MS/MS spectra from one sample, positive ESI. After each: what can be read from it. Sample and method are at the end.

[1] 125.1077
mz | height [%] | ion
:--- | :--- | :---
53.039 | 3 | 
55.055 | 7 | C4H7+ (loss of C3H6N2)
56.050 | 9 | C3H6N+ (loss of C4H7N)
68.050 | 6 | C4H6N+ (loss of C3H7N)
69.034 | 9 | 
69.070 | 6 | C5H9+ (loss of C2H4N2)
70.065 | 100 | C4H8N+ (loss of C3H5N)
71.049 | 6 | 
81.070 | 10 | C6H9+ (loss of CH4N2)
82.014 | 9 | 
82.065 | 20 | C5H8N+ (loss of C2H5N)
83.049 | 6 | 
84.081 | 26 | C5H10N+ (loss of C2H3N)
84.960 | 10 | 
85.963 | 4 | 
86.993 | 5 | 
96.045 | 5 | 
98.060 | 4 | 
99.044 | 36 | 
99.092 | 13 | C5H11N2+ (loss of C2H2)
100.024 | 6 | 
100.076 | 6 | 
109.029 | 11 | 
109.065 | 6 | 
110.009 | 4 | 
110.060 | 6 | 
110.097 | 9 | 
111.044 | 10 | 
Result: The ion is C7H13N2+. Retention 36 s.

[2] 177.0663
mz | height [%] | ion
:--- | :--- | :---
59.947 | 1 | 
67.949 | 1 | 
70.066 | 1 | 
106.065 | 2 | C7H8N+ (loss of C2HNO2)
108.045 | 10 | C6H6NO+ (loss of C3H3NO)
109.077 | 7 | 
115.137 | 1 | 
124.040 | 2 | C6H6NO2+ (loss of C3H3N)
128.951 | 3 | 
130.967 | 1 | 
131.061 | 2 | C8H7N2+ (loss of CH2O2)
134.060 | 6 | C8H8NO+ (loss of HNCO)
134.071 | 3 | 
135.092 | 2 | 
136.040 | 8 | C7H6NO2+ (loss of C2H3N)
148.064 | 4 | C8H8N2O+•
148.088 | 2 | 
149.023 | 2 | 
149.071 | 2 | C8H9N2O+ (loss of CO)
149.108 | 2 | 
160.113 | 2 | 
177.066 | 100 | precursor
Result: The ion is C9H9N2O2+. Retention 70 s.

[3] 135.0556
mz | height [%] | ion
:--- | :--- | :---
80.050 | 1 | C5H6N+ (loss of C2HNO)
91.054 | 1 | 
95.061 | 1 | 
107.061 | 1 | C6H7N2+ (loss of CO)
108.045 | 1 | C6H6NO+ (loss of HCN)
108.081 | 1 | 
117.045 | 1 | C7H5N2+ (loss of H2O)
135.056 | 100 | precursor
Result: The ion is C7H7N2O+. Retention 73 s.

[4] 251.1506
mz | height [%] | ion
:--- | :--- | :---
70.066 | 51 | C4H8N+ (loss of C8H11N3O2)
82.065 | 3 | 
84.081 | 4 | 
109.076 | 36 | C6H9N2+ (loss of C6H10N2O2)
121.040 | 4 | 
121.065 | 3 | 
124.076 | 4 | C7H10NO+ (loss of C5H9N3O)
127.087 | 69 | C6H11N2O+ (loss of C6H8N2O)
138.092 | 3 | 
139.087 | 5 | C7H11N2O+ (loss of C5H8N2O)
140.071 | 2 | 
148.077 | 2 | 
153.102 | 3 | 
165.103 | 3 | 
169.086 | 6 | 
191.119 | 2 | 
196.145 | 6 | C10H18N3O+ (loss of C2HNO)
204.138 | 3 | 
205.096 | 3 | 
206.094 | 13 | 
207.113 | 3 | 
219.149 | 3 | 
224.140 | 100 | C11H18N3O2+ (loss of HCN)
225.143 | 6 | 
233.128 | 4 | 
233.164 | 4 | 
234.127 | 4 | 
234.150 | 4 | 
Result: Tentative composition C12H19N4O2+. Likely class: Carboxylic acids and derivatives. Retention 124 s.

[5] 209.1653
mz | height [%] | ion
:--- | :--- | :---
70.065 | 19 | C4H8N+ (loss of C8H13NO)
84.081 | 4 | C5H10N+ (loss of C7H11NO)
86.097 | 5 | C5H12N+ (loss of C7H9NO)
112.076 | 5 | C6H10NO+ (loss of C6H11N)
124.051 | 5 | 
125.072 | 11 | C6H9N2O+ (loss of C6H12)
134.061 | 6 | 
135.092 | 5 | C8H11N2+ (loss of C4H10O)
136.076 | 6 | C8H10NO+ (loss of C4H11N)
139.112 | 5 | C9H15O+ (loss of C3H6N2)
149.097 | 5 | C10H13O+ (loss of C2H8N2)
149.108 | 7 | C9H13N2+ (loss of C3H8O)
150.092 | 17 | C9H12NO+ (loss of C3H9N)
153.139 | 4 | C9H17N2+ (loss of C3H4O)
163.087 | 9 | 
163.123 | 6 | C10H15N2+ (loss of C2H6O)
164.107 | 12 | C10H14NO+ (loss of C2H7N)
167.118 | 6 | C9H15N2O+ (loss of C3H6)
177.139 | 4 | 
178.087 | 8 | 
181.134 | 6 | C10H17N2O+ (loss of C2H4)
191.082 | 5 | 
191.119 | 16 | 
191.155 | 100 | C12H19N2+ (loss of H2O)
192.102 | 15 | 
192.138 | 6 | C12H18NO+ (loss of NH3)
192.158 | 6 | 
209.165 | 86 | precursor
Result: The ion is C12H21N2O+. Retention 134 s.

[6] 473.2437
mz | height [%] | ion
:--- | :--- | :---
56.050 | 11 | C3H6N+
70.066 | 100 | C4H8N+
72.081 | 9 | C4H10N+
86.060 | 22 | C4H8NO+
86.097 | 54 | C5H12N+
98.060 | 8 | C5H8NO+
115.087 | 15 | C5H11N2O+
116.071 | 35 | C5H10NO2+
120.081 | 8 | C8H10N+
125.071 | 9 | C6H9N2O+
126.055 | 9 | C6H8NO2+
129.103 | 10 | C6H13N2O+
136.076 | 22 | C8H10NO+
153.102 | 10 | C8H13N2O+
181.098 | 53 | C9H13N2O2+
183.150 | 10 | C10H19N2O+
211.144 | 9 | C11H19N2O2+
217.100 | 8 | C9H17N2O2S+
220.145 | 13 | C12H18N3O+
221.129 | 23 | C12H17N2O2+
229.155 | 11 | C11H21N2O3+
233.129 | 16 | C13H17N2O2+
245.095 | 47 | 
261.123 | 14 | C14H17N2O3+
266.150 | 14 | C13H20N3O3+
276.171 | 14 | C15H22N3O2+ (loss of C6H15NO4S)
294.182 | 53 | C15H24N3O3+ (loss of C6H13NO3S)
358.180 | 28 | C16H28N3O4S+ (loss of C5H9NO2)
Result: Ion C21H37N4O6S+, likely [M+H]+ of C21H36N4O6S; structure open. Retention 134 s.
Chance of each structure for C21H36N4O6S [M+H]+: CC(C)CC(NC(=O)C1CCCN1C(=O)C(N)CCS(C)=O)C(=O)N1CCCC1C(=O)O (in silico): 15%; CCC(C)C(NC(=O)C1CCCN1C(=O)C(N)CCS(C)=O)C(=O)N1CCCC1C(=O)O (in silico): 5%; not listed: 80%

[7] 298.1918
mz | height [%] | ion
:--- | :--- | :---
70.066 | 34 | C4H8N+
72.081 | 4 | C4H10N+
84.081 | 3 | 
86.097 | 4 | 
87.044 | 22 | 
100.076 | 2 | 
123.092 | 100 | C7H11N2+ (loss of C11H13NO)
124.095 | 5 | 
129.102 | 3 | 
136.077 | 3 | 
139.086 | 10 | C7H11N2O+ (loss of C11H13N)
175.100 | 2 | 
202.123 | 34 | C13H16NO+ (loss of C5H8N2)
203.128 | 4 | 
271.181 | 23 | C17H23N2O+ (loss of HCN)
280.145 | 2 | 
298.192 | 11 | precursor
Result: Tentative composition C18H24N3O+. Retention 141 s.

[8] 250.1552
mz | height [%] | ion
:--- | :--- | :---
70.066 | 5 | C4H8N+ (loss of C9H12N2O2)
74.097 | 1 | C4H12N+ (loss of C9H8N2O2)
84.081 | 2 | C5H10N+ (loss of C8H10N2O2)
98.060 | 1 | C5H8NO+ (loss of C8H12N2O)
108.081 | 1 | C7H10N+ (loss of C6H10N2O2)
110.060 | 1 | C6H8NO+ (loss of C7H12N2O)
111.092 | 2 | C6H11N2+ (loss of C7H9NO2)
112.076 | 1 | C6H10NO+ (loss of C7H10N2O)
124.076 | 1 | C7H10NO+ (loss of C6H10N2O)
125.060 | 1 | C7H9O2+ (loss of C6H11N3)
125.073 | 1 | 
136.076 | 3 | C8H10NO+ (loss of C5H10N2O)
139.087 | 11 | C7H11N2O+ (loss of C6H9NO)
141.103 | 2 | C7H13N2O+ (loss of C6H7NO)
151.075 | 1 | C9H11O2+ (loss of C4H9N3)
153.103 | 10 | C8H13N2O+ (loss of C5H7NO)
169.086 | 3 | 
177.102 | 1 | C10H13N2O+ (loss of C3H7NO)
190.088 | 1 | 
191.118 | 2 | C11H15N2O+ (loss of C2H5NO)
204.114 | 4 | C11H14N3O+ (loss of C2H6O)
205.098 | 1 | C11H13N2O2+ (loss of C2H7N)
205.134 | 1 | C12H17N2O+ (loss of CH3NO)
209.129 | 2 | C11H17N2O2+ (loss of C2H3N)
232.111 | 1 | 
233.129 | 2 | C13H17N2O2+ (loss of NH3)
233.166 | 2 | 
250.156 | 100 | precursor
Result: Ion C13H20N3O2+, likely [M+H]+ of C13H19N3O2; structure open. Retention 147 s.

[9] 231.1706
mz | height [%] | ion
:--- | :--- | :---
55.055 | 4 | C4H7+ (loss of C7H16N2O3)
59.050 | 4 | 
70.065 | 3 | C4H8N+ (loss of C7H15NO3)
71.049 | 3 | 
72.081 | 100 | C4H10N+ (loss of C7H13NO3)
84.081 | 3 | C5H10N+ (loss of C6H13NO3)
86.097 | 62 | C5H12N+ (loss of C6H11NO3)
97.065 | 8 | 
101.060 | 8 | 
107.086 | 2 | 
109.065 | 3 | 
111.080 | 3 | 
115.075 | 4 | 
121.066 | 2 | 
121.101 | 7 | 
123.081 | 20 | 
125.096 | 2 | 
132.102 | 5 | C6H14NO2+ (loss of C5H9NO)
137.097 | 2 | 
137.108 | 3 | 
153.091 | 3 | 
155.071 | 2 | 
155.107 | 2 | 
172.077 | 2 | 
185.165 | 2 | C10H21N2O+ (loss of CH2O2)
187.085 | 3 | 
213.102 | 2 | 
214.136 | 10 | 
Result: Level 3: C11H22N2O3 | [M+H]+ | ValylIsoleucine or isomer | CCC(C)C(NC(=O)C(N)C(C)C)C(=O)O. Retention 151 s.

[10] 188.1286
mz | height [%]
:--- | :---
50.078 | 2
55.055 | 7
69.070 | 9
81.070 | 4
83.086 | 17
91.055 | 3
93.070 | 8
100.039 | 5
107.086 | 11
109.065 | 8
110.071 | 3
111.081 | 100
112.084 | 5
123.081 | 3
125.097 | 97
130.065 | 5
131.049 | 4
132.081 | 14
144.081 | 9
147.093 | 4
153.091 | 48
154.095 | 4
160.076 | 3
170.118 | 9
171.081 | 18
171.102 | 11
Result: Unassigned. Retention 160 s.

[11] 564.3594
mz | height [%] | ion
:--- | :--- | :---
56.050 | 2 | 
70.066 | 8 | 
86.097 | 5 | 
87.044 | 13 | C4H7O2+
89.060 | 100 | C4H9O2+
90.063 | 3 | 
117.091 | 3 | 
120.081 | 8 | 
131.071 | 2 | 
133.086 | 49 | C6H13O3+
177.112 | 5 | C8H17O4+
Result: The ion is C24H54NO13+. Likely class: Organooxygen compounds. Retention 166 s.

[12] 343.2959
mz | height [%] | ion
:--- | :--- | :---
105.034 | 12 | C7H5O+
109.065 | 2 | 
123.081 | 4 | C8H11O+
163.076 | 18 | C10H11O2+ (loss of C9H28N2O)
240.232 | 100 | C15H30NO+ (loss of C4H9NO2)
241.236 | 9 | 
Result: The ion is C19H39N2O3+. Likely class: Carboxylic acids and derivatives. Retention 268 s.

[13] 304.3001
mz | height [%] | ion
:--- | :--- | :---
58.066 | 13 | C3H8N+
91.054 | 38 | C7H7+
99.044 | 1 | 
101.060 | 2 | 
109.065 | 2 | 
109.101 | 1 | 
123.081 | 1 | 
123.947 | 1 | 
127.076 | 3 | 
139.112 | 2 | 
167.106 | 2 | 
169.086 | 2 | 
212.238 | 30 | C14H30N+ (loss of C7H8)
213.242 | 2 | 
304.300 | 100 | precursor
Result: [M]+ of C21H38N: Benzododecinium, CCCCCCCCCCCC[N+](C)(C)Cc1ccccc1, or an isomer much like it. Retention 326 s.
Chance of each structure for C21H38N [M]+: Benzododecinium, CCCCCCCCCCCC[N+](C)(C)Cc1ccccc1: 94%; not listed: 6%

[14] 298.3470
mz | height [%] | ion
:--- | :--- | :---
57.071 | 1 | C4H9+
158.190 | 1 | C10H24N+ (loss of C10H20)
277.896 | 1 | 
298.347 | 100 | precursor
Result: The ion is C20H44N+. Likely class: Organonitrogen compounds. Retention 347 s.

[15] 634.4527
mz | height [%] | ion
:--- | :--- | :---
57.070 | 13 | C4H9+
71.086 | 37 | C5H11+
73.065 | 3 | 
85.101 | 20 | C6H13+
87.044 | 19 | C4H7O2+
89.060 | 100 | C4H9O2+
117.091 | 2 | 
121.065 | 18 | C8H9O+
131.071 | 3 | C6H11O3+
133.086 | 45 | C6H13O3+
135.080 | 2 | C9H11O+
147.080 | 9 | C10H11O+
149.097 | 5 | C10H13O+
163.112 | 4 | C11H15O+
165.091 | 12 | C10H13O2+
177.113 | 7 | C8H17O4+
209.118 | 5 | C12H17O3+
227.946 | 2 | 
247.206 | 21 | C17H27O+
248.208 | 3 | 
291.232 | 22 | C19H31O2+
311.862 | 2 | 
623.556 | 2 | 
Result: Level 2: Nonoxynol-9 | C33H60O10 | [M+NH4]+ | C(COCCOCCOCCOCCOCCO)OCCOCCOCCOc1ccc(CCCCCCCCC)cc1 A positional isomer or stereoisomer could give the same spectrum. (Phenol ethers). Retention 374 s.

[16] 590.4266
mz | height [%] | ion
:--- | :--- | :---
57.070 | 15 | C4H9+
71.086 | 36 | C5H11+
85.101 | 16 | C6H13+
87.044 | 13 | C4H7O2+
89.060 | 100 | 
121.065 | 19 | C8H9O+
131.071 | 4 | C6H11O3+
133.086 | 57 | 
135.081 | 4 | C9H11O+
147.081 | 9 | C10H11O+
149.096 | 3 | C10H13O+
165.091 | 14 | C10H13O2+
177.112 | 6 | 
191.108 | 3 | C12H15O2+
209.118 | 4 | C12H17O3+
247.206 | 27 | C17H27O+
248.209 | 3 | 
291.233 | 26 | C19H31O2+
292.235 | 3 | 
334.978 | 2 | 
Result: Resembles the [M+NH4]+ spectrum of Nonoxynol-9 (CCCCCCCCCc1ccc(OCCOCCOCCOCCOCCOCCOCCOCCOCCO)cc1, m/z 634.4525); the precursor differs by -C2H4O. Ion C31H60NO9+, neutral C31H56O9. The formula is firmer than the structure. Retention 375 s.

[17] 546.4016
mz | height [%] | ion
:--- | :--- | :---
57.070 | 14 | C4H9+
71.086 | 34 | C5H11+
85.101 | 17 | C6H13+
87.044 | 10 | C4H7O2+
89.060 | 100 | 
109.102 | 2 | 
121.065 | 29 | C8H9O+
133.086 | 49 | 
147.081 | 13 | C10H11O+
149.096 | 4 | C10H13O+
165.092 | 20 | C10H13O2+
169.104 | 2 | 
177.112 | 5 | 
209.118 | 5 | C12H17O3+
247.206 | 25 | C17H27O+
291.232 | 18 | C19H31O2+
292.236 | 2 | 
Result: Ion C29H56NO8+, likely [M+NH4]+ of C29H52O8; structure open. Likely class: Phenol ethers. Retention 375 s.
Chance of each structure for C29H52O8 [M+NH4]+: CCCCCCCCCc1ccc(OCCOCCOCCOCCOCCOCCOCCO)cc1: 49%; CCCCCCC(C)(C)c1ccc(OCCOCCOCCOCCOCCOCCOCCO)cc1: 6%; CCC(C)CCC(CC)c1ccc(OCCOCCOCCOCCOCCOCCOCCO)cc1: 5%; CC(C)CCCCCCc1ccc(OCCOCCOCCOCCOCCOCCOCCO)cc1: 3%; not listed: 37%

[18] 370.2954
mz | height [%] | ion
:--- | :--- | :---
57.070 | 28 | C4H9+
71.086 | 58 | C5H11+
81.070 | 5 | C6H9+
85.101 | 40 | C6H13+
89.060 | 54 | 
93.070 | 5 | C7H9+
95.049 | 5 | C6H7O+
95.086 | 6 | C7H11+
97.102 | 3 | 
107.967 | 3 | 
121.065 | 100 | C8H9O+
123.042 | 4 | 
123.081 | 4 | C8H11O+
123.117 | 4 | C9H15+
124.087 | 5 | 
132.066 | 6 | 
133.086 | 23 | 
139.076 | 10 | C8H11O2+
147.080 | 7 | C10H11O+
154.196 | 4 | 
165.091 | 77 | C10H13O2+
166.095 | 8 | 
183.102 | 6 | C10H15O3+ (loss of C11H25NO)
223.091 | 5 | 
227.128 | 39 | C12H19O4+ (loss of C9H21N)
263.281 | 4 | 
315.961 | 4 | 
316.307 | 3 | 
Result: Ion C21H40NO4+, likely [M+NH4]+ of C21H36O4; structure open. Retention 378 s.
Chance of each structure for C21H36O4 [M+NH4]+: CCCCCCC(C)(C)c1ccc(OCCOCCOCCO)cc1: 30%; not listed: 70%

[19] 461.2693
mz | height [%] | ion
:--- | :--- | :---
119.086 | 8 | C9H11+
123.081 | 2 | 
123.117 | 2 | 
135.081 | 3 | 
163.112 | 29 | C11H15O+
226.063 | 3 | 
227.070 | 15 | C14H11O3+
241.122 | 2 | 
268.109 | 2 | 
269.118 | 100 | C17H17O3+ (loss of C13H20O)
270.121 | 9 | 
311.165 | 24 | C20H23O3+ (loss of C10H14O)
312.168 | 3 | 
461.268 | 2 | precursor
Result: Tentative composition C30H37O4+. Retention 397 s.

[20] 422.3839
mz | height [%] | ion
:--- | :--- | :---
89.060 | 100 | 
97.065 | 7 | C6H9O+
107.071 | 6 | C4H11O3+
107.905 | 6 | 
115.075 | 7 | C6H11O2+
117.859 | 5 | 
123.081 | 10 | C8H11O+
133.086 | 65 | 
177.112 | 12 | 
195.123 | 50 | C8H19O5+
Result: Ion C23H52NO5+, likely [M+NH4]+ of C23H48O5; structure open. Retention 406 s.
Chance of each structure for C23H48O5 [M+NH4]+: 2-[2-[2-(2-pentadecoxyethoxy)ethoxy]ethoxy]ethanol, CCCCCCCCCCCCCCCOCCOCCOCCOCCO: 48%; not listed: 52%

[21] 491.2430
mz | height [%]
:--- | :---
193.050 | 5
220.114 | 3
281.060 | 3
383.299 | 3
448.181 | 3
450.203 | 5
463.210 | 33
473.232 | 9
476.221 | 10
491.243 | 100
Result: No confident match or formula. Retention 416 s.

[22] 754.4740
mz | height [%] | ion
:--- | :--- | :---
67.055 | 4 | 
69.034 | 5 | C4H5O+
75.044 | 2 | 
83.086 | 4 | 
93.070 | 12 | C7H9+
111.081 | 21 | C7H11O+
112.084 | 3 | 
121.101 | 26 | C9H13+
122.105 | 2 | 
125.060 | 7 | C7H9O2+
139.112 | 3 | 
143.071 | 29 | C7H11O3+
144.074 | 3 | 
149.096 | 6 | C10H13O+
167.107 | 100 | C10H15O2+
168.110 | 15 | 
183.102 | 4 | 
185.118 | 82 | C10H17O3+
186.121 | 10 | 
203.128 | 5 | C10H19O4+
351.216 | 2 | 
369.228 | 3 | 
Result: Ion C40H68NO12+, likely [M+NH4]+ of C40H64O12; structure open. Likely class: Macrolides and analogues. Retention 459 s.
Chance of each structure for C40H64O12 [M+NH4]+: Nonactin, CC1CC2CCC(O2)C(C)C(=O)OC(C)CC2CCC(O2)C(C)C(=O)OC(C)CC2CCC(O2)C(C)C(=O)OC(C)CC2CCC(O2)C(C)C(=O)O1: 30%; not listed: 70%

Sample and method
Species: Homo sapiens
Instrument: Q Exactive
Preparation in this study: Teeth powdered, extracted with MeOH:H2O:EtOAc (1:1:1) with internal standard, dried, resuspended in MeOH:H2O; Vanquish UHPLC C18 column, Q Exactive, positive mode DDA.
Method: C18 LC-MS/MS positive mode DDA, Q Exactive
Material: tooth crown (enamel and dentin)
Treatment: peroxymonosulfate bleaching
Project: phase 3 300 human teeth samples
